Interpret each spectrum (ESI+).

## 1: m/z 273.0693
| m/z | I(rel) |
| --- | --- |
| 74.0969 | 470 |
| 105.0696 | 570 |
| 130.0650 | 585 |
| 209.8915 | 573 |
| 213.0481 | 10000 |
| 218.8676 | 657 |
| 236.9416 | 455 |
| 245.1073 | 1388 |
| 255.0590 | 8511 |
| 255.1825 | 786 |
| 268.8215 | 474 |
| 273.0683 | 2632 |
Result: Likely formula C14H12N2O2S ([M+H]+, ion C14H13N2O2S+). Observed at 188 s.

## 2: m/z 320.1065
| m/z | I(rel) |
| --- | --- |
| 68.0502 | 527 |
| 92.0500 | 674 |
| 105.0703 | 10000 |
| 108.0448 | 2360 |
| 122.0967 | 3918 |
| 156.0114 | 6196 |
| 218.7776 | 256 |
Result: Assigned ions: 156.0114 C6H6NO2S+, 122.0967 C8H12N+, 108.0448 C6H6NO+, 105.0703 C8H9+. Likely formula C15H17N3O3S ([M+H]+, ion C15H18N3O3S+). Observed at 189 s.
Structure candidates for C15H17N3O3S [M+H]+, most likely first: Nc1ccc(S(=O)(=O)NC(=O)NCCc2ccccc2)cc1 (in silico), p=0.23 | not listed, p=0.77

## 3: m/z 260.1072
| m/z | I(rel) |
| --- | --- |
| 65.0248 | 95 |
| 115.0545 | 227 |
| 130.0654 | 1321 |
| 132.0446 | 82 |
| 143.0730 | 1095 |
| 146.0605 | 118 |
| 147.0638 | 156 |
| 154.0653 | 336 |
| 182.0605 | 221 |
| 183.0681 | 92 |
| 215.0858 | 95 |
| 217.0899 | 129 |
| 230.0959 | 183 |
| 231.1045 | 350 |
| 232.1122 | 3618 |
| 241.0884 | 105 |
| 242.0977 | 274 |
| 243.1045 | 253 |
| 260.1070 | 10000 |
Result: Likely formula C18H13NO ([M+H]+, ion C18H14NO+). Observed at 183 s.

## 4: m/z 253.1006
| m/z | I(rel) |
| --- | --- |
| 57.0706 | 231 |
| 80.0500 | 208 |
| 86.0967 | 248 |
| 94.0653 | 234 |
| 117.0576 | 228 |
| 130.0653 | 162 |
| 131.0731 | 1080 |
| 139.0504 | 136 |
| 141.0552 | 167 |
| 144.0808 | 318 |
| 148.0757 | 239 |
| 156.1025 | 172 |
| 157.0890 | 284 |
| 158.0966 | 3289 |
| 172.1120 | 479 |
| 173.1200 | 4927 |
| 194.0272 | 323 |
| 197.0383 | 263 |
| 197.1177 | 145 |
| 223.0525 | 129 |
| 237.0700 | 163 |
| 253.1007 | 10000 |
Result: Fragments: 172.1120 C12H14N+, 158.0966 C11H12N+. Likely formula C12H16N2O2S ([M+H]+, ion C12H17N2O2S+). Observed at 194 s.

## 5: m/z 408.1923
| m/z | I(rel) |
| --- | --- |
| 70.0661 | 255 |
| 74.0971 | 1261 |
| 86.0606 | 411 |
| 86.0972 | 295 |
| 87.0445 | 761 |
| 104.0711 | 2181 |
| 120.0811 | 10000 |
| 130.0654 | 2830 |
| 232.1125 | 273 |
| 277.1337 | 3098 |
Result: Likely formula C23H25N3O4 ([M+H]+, ion C23H26N3O4+). Observed at 192 s.
Structure candidates for C23H25N3O4 [M+H]+, most likely first: O=C(O)CCCNC(=O)C(Cc1ccccc1)NC(=O)Cc1c[nH]c2ccccc12 (in silico), p=0.21 | not listed, p=0.79

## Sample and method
Source: Bacillus subtilis
Study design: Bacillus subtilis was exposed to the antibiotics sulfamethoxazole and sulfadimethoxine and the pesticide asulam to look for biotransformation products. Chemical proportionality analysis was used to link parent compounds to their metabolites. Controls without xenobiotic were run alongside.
Sample: treatment: asulam
Data set: ChemProp2-Xenobiotic Metabolism
Keywords: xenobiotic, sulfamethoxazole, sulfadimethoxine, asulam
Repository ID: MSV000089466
